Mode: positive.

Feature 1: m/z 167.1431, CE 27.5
strong (>30%): 55.055 [C4H7+] 83.050 [C5H7O+ (C6H12 lost)] 83.086 [C6H11+ (C5H8O lost)] 107.086 [C8H11+ (C3H8O lost)] 123.044
medium (5-30%): 59.050 [C3H7O+] 67.055 [C5H7+] 69.034 [C4H5O+ (C7H14 lost)] 69.071 [C5H9+ (C6H10O lost)] 78.047 [C6H6+•] 79.055 [C6H7+ (C5H12O lost)] 81.071 [C6H9+ (C5H10O lost)] 91.055 [C7H7+ (C4H12O lost)] 93.070 [C7H9+ (C4H10O lost)] 95.050 [C6H7O+ (C5H12 lost)] 95.086 [C7H11+ (C4H8O lost)] 97.102 [C7H13+ (C4H6O lost)] 106.042 107.049 109.076 109.101 [C8H13+ (C3H6O lost)] 111.081 [C7H11O+ (C4H8 lost)] 112.089 121.101 [C9H13+ (C2H6O lost)] 124.052 125.096 [C8H13O+ (C3H6 lost)] 151.039 167.143 [C11H19O+ (precursor)]
Ion C11H19O+, likely [M+H]+ of C11H18O; structure open.

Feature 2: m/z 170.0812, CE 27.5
strong (>30%): 134.060 [C8H8NO+ (2 H2O lost)] 152.071 [C8H10NO2+ (H2O lost)]
medium (5-30%): 56.966 79.055 [C6H7+ (C2H5NO3 lost)] 82.066 [C5H8N+ (C3H4O3 lost)] 96.081 [C6H10N+ (C2H2O3 lost)] 107.050 [C7H7O+ (CH5NO2 lost)] 110.060 [C6H8NO+ (C2H4O2 lost)] 114.055 [C5H8NO2+ (C3H4O lost)] 124.076 [C7H10NO+ (CH2O2 lost)] 135.044 [C8H7O2+ (H2O + NH3 lost)] 136.052 153.055 [C8H9O3+ (NH3 lost)] 170.081 [C8H12NO3+ (precursor)]
weak (<5%): 55.019 [C3H3O+] 81.034 83.050 94.065 95.050 98.061 98.976 106.065 [C7H8N+ (CH2O2 + H2O lost)] 109.029 [C6H5O2+ (C2H7NO lost)] 123.045 [C7H7O2+ (CH5NO lost)] 124.052 125.060 [C7H9O2+ (CH3NO lost)] 142.050 [C6H8NO3+ (C2H4 lost)] 152.106
Ion C8H12NO3+, likely [M+H]+ of C8H11NO3; structure open.
Ranked candidates for C8H11NO3 [M+H]+: Norepinephrine, NCC(O)c1ccc(O)c(O)c1: 0.23 | pyridoxine, Cc1ncc(CO)c(CO)c1O: 0.13 | other: 0.64

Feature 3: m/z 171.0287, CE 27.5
strong (>30%): 81.034 [C5H5O+ (C2H2O4 lost)] 107.013 109.029 [C6H5O2+ (CH2O3 lost)] 125.024 [C6H5O3+ (CH2O2 lost)] 127.039 [C6H7O3+ (CO2 lost)] 153.018 [C7H5O4+ (H2O lost)] 171.029 [C7H7O5+ (precursor)]
medium (5-30%): 53.040 [C4H5+] 55.019 [C3H3O+] 55.055 [C4H7+] 69.034 [C4H5O+] 72.045 79.019 [C5H3O+ (C2H4O4 lost)] 89.072 97.029 [C5H5O2+ (C2H2O3 lost)] 128.062 129.070 143.086 156.093
weak (<5%): 56.966 69.071 79.055 83.086 91.055 115.055 135.008 141.070 143.034
C7H6O5, seen as [M+H]+; assigned to Gallic acid, O=C(O)c1cc(O)c(O)c(O)c1. Class: Benzene and substituted derivatives.
Ranked candidates for C7H6O5 [M+H]+: Gallic acid, O=C(O)c1cc(O)c(O)c(O)c1: 0.98 | other: 0.02

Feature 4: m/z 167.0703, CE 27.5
strong (>30%): 121.029 [C7H5O2+ (C2H6O lost)] 123.044 [C7H7O2+ (C2H4O lost)] 167.070 [C9H11O3+ (precursor)]
medium (5-30%): 78.047 [C6H6+•] 79.055 [C6H7+ (C3H4O3 lost)] 93.070 [C7H9+ (C2H2O3 lost)] 95.050 [C6H7O+ (C3H4O2 lost)] 106.042 107.086 121.065 [C8H9O+ (CH2O2 lost)] 124.052 [C7H8O2+•] 149.060 [C9H9O2+ (H2O lost)] 151.039 [C8H7O3+ (CH4 lost)] 152.047 [C8H8O3+•]
weak (<5%): 55.055 [C4H7+] 65.039 [C5H5+] 67.055 [C5H7+] 69.974 73.029 [C3H5O2+ (C6H6O lost)] 81.070 [C6H9+ (C3H2O3 lost)] 83.050 [C5H7O+ (C4H4O2 lost)] 91.055 [C7H7+ (C2H4O3 lost)] 107.050 [C7H7O+ (C2H4O2 lost)] 109.065 [C7H9O+ (C2H2O2 lost)] 109.076 111.044 [C6H7O2+ (C3H4O lost)] 121.101 150.102
The ion is C9H11O3+.

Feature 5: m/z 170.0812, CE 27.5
strong (>30%): 55.019 [C3H3O+] 82.066 [C5H8N+ (C3H4O3 lost)] 96.081 [C6H10N+ (C2H2O3 lost)] 110.060 [C6H8NO+ (C2H4O2 lost)] 124.076 [C7H10NO+ (CH2O2 lost)] 134.060 [C8H8NO+ (2 H2O lost)] 152.071 [C8H10NO2+ (H2O lost)]
medium (5-30%): 56.966 79.055 [C6H7+ (C2H5NO3 lost)] 85.029 [C4H5O2+ (C4H7NO lost)] 107.050 [C7H7O+ (CH5NO2 lost)] 114.056 [C5H8NO2+ (C3H4O lost)] 119.019 128.071 [C6H10NO2+ (C2H2O lost)] 142.050 [C6H8NO3+ (C2H4 lost)] 142.086 [C7H12NO2+ (CO lost)] 146.997 147.050 165.061 170.081 [C8H12NO3+ (precursor)]
weak (<5%): 69.034 [C4H5O+] 71.050 [C4H7O+ (C4H5NO2 lost)] 81.071 [C6H9+ (C2H3NO3 lost)] 84.045 [C4H6NO+ (C4H6O2 lost)] 98.061 [C5H8NO+ (C3H4O2 lost)] 98.976 103.024 153.055 [C8H9O3+ (NH3 lost)]
The ion is C8H12NO3+.

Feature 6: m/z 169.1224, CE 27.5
strong (>30%): 67.055 [C5H7+] 81.071 [C6H9+ (C4H8O2 lost)] 169.122 [C10H17O2+ (precursor)]
medium (5-30%): 55.019 [C3H3O+] 55.055 [C4H7+] 69.071 [C5H9+] 71.014 [C3H3O2+ (C7H14 lost)] 71.050 [C4H7O+ (C6H10O lost)] 79.055 [C6H7+ (C4H10O2 lost)] 83.086 [C6H11+ (C4H6O2 lost)] 91.055 [C7H7+ (C3H10O2 lost)] 93.071 [C7H9+ (C3H8O2 lost)] 95.086 [C7H11+ (C3H6O2 lost)] 105.070 [C8H9+ (C2H8O2 lost)] 107.086 [C8H11+ (C2H6O2 lost)] 109.102 [C8H13+ (C2H4O2 lost)] 123.117 [C9H15+ (CH2O2 lost)] 141.070 154.078
weak (<5%): 53.039 [C4H5+] 59.050 [C3H7O+] 81.034 [C5H5O+ (C5H12O lost)] 83.050 [C5H7O+ (C5H10O lost)] 95.050 [C6H7O+ (C4H10O lost)] 109.065 124.076 133.101 [C10H13+ (2 H2O lost)] 141.055
The ion is C10H17O2+.

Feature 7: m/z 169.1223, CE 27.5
strong (>30%): 81.071 [C6H9+ (C4H8O2 lost)] 109.065 [C7H9O+ (C3H8O lost)] 109.102 [C8H13+ (C2H4O2 lost)] 111.081 [C7H11O+ (C3H6O lost)] 123.117 [C9H15+ (CH2O2 lost)] 141.055 169.122 [C10H17O2+ (precursor)]
medium (5-30%): 55.055 [C4H7+] 67.055 [C5H7+] 69.071 [C5H9+] 71.050 [C4H7O+ (C6H10O lost)] 79.055 [C6H7+ (C4H10O2 lost)] 81.034 [C5H5O+ (C5H12O lost)] 93.070 [C7H9+ (C3H8O2 lost)] 95.050 [C6H7O+ (C4H10O lost)] 95.086 [C7H11+ (C3H6O2 lost)] 97.065 [C6H9O+ (C4H8O lost)] 105.070 [C8H9+ (C2H8O2 lost)] 107.086 [C8H11+ (C2H6O2 lost)] 109.029 111.008 123.081 [C8H11O+ (C2H6O lost)] 125.096 [C8H13O+ (C2H4O lost)] 126.031 137.023 138.104 151.112 [C10H15O+ (H2O lost)] 154.062
Ion C10H17O2+, likely [M+H]+ of C10H16O2; structure open.

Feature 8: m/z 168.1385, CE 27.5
strong (>30%): 82.066 [C5H8N+ (C5H10O lost)] 94.066 [C6H8N+ (C4H10O lost)] 136.112 [C9H14N+ (CH4O lost)] 138.128 [C9H16N+ (CH2O lost)]
medium (5-30%): 55.055 [C4H7+] 67.055 [C5H7+] 69.071 [C5H9+ (C5H9NO lost)] 71.050 [C4H7O+ (C6H11N lost)] 80.050 [C5H6N+ (C5H12O lost)] 95.086 [C7H11+ (C3H7NO lost)] 107.073 [C7H9N+•] 108.081 [C7H10N+ (C3H8O lost)] 168.138 [C10H18NO+ (precursor)]
weak (<5%): 57.071 65.039 79.055 [C6H7+ (C4H11NO lost)] 81.071 84.045 85.065 87.081 91.055 [C7H7+ (C3H11NO lost)] 96.081 [C6H10N+ (C4H8O lost)] 97.065 99.068 112.076 119.086 121.089 137.115
Ion C10H18NO+, likely [M+H]+ of C10H17NO; structure open.

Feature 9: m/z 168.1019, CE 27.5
strong (>30%): 140.107 [C8H14NO+ (CO lost)] 168.102 [C9H14NO2+ (precursor)]
medium (5-30%): 55.019 [C3H3O+] 67.055 [C5H7+] 68.050 [C4H6N+] 69.071 [C5H9+ (C4H5NO2 lost)] 70.066 [C4H8N+ (C5H6O2 lost)] 81.071 [C6H9+ (C3H5NO2 lost)] 82.066 [C5H8N+ (C4H6O2 lost)] 84.045 [C4H6NO+ (C5H8O lost)] 94.066 [C6H8N+ (C3H6O2 lost)] 96.081 [C6H10N+ (C3H4O2 lost)] 97.077 98.097 [C6H12N+ (C3H2O2 lost)] 109.029 [C6H5O2+ (C3H9N lost)] 109.076 112.076 [C6H10NO+ (C3H4O lost)] 122.097 [C8H12N+ (CH2O2 lost)] 126.031 126.092 [C7H12NO+ (C2H2O lost)] 141.055 150.092 [C9H12NO+ (H2O lost)]
weak (<5%): 56.050 [C3H6N+] 67.925 81.034 [C5H5O+ (C4H9NO lost)] 95.050 [C6H7O+ (C3H7NO lost)] 111.092 123.044 [C7H7O2+ (C2H7N lost)]
The ion is C9H14NO2+.

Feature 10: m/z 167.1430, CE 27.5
strong (>30%): 55.055 [C4H7+] 83.050 [C5H7O+ (C6H12 lost)] 83.086 [C6H11+ (C5H8O lost)]
medium (5-30%): 55.019 [C3H3O+] 59.050 [C3H7O+] 67.055 [C5H7+] 69.034 [C4H5O+ (C7H14 lost)] 69.071 [C5H9+ (C6H10O lost)] 78.047 79.055 [C6H7+ (C5H12O lost)] 81.071 [C6H9+ (C5H10O lost)] 85.065 [C5H9O+ (C6H10 lost)] 91.055 [C7H7+ (C4H12O lost)] 93.070 [C7H9+ (C4H10O lost)] 95.050 [C6H7O+ (C5H12 lost)] 95.086 [C7H11+ (C4H8O lost)] 97.065 [C6H9O+ (C5H10 lost)] 97.102 [C7H13+ (C4H6O lost)] 107.086 [C8H11+ (C3H8O lost)] 109.102 [C8H13+ (C3H6O lost)] 111.081 [C7H11O+ (C4H8 lost)] 112.089 121.101 [C9H13+ (C2H6O lost)] 123.044 123.117 [C9H15+ (C2H4O lost)] 124.052 125.096 [C8H13O+ (C3H6 lost)] 167.143 [C11H19O+ (precursor)]
Ion C11H19O+, likely [M+H]+ of C11H18O; structure open.

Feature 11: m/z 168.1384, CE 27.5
strong (>30%): 82.066 [C5H8N+ (C5H10O lost)] 94.066 [C6H8N+ (C4H10O lost)] 136.112 [C9H14N+ (CH4O lost)] 138.128 [C9H16N+ (CH2O lost)]
medium (5-30%): 55.055 [C4H7+] 67.055 [C5H7+] 69.071 [C5H9+ (C5H9NO lost)] 80.050 [C5H6N+ (C5H12O lost)] 95.086 [C7H11+ (C3H7NO lost)] 99.068 107.073 108.081 [C7H10N+ (C3H8O lost)] 119.086 [C9H11+ (CH7NO lost)] 168.138 [C10H18NO+ (precursor)]
weak (<5%): 57.071 65.039 68.050 71.050 [C4H7O+ (C6H11N lost)] 79.055 84.045 85.066 91.055 93.070 96.081 97.066 106.066 121.089 137.116
Ion C10H18NO+, likely [M+H]+ of C10H17NO; structure open.

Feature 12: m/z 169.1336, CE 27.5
strong (>30%): 82.029 [C4H4NO+ (C5H13N lost)] 88.113 [C5H14N+ (C4H3NO lost)]
medium (5-30%): 55.019 [C3H3O+] 71.086 [C5H11+ (C4H6N2O lost)] 86.097 [C5H12N+ (C4H5NO lost)] 141.055 141.139 [C8H17N2+ (CO lost)] 169.134 [C9H17N2O+ (precursor)]
weak (<5%): 54.035 56.050 67.055 69.071 71.061 81.034 81.070 83.033 84.045 84.081 96.045 99.056 [C4H7N2O+ (C5H10 lost)] 109.029 109.077 111.008 111.044 111.092 [C6H11N2+ (C3H6O lost)] 123.044 124.112 126.031
Ion C9H17N2O+, likely [M+H]+ of C9H16N2O; structure open.

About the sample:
Species named by the depositors: Indigofera bungeana
MS platform: Q Exactive
Data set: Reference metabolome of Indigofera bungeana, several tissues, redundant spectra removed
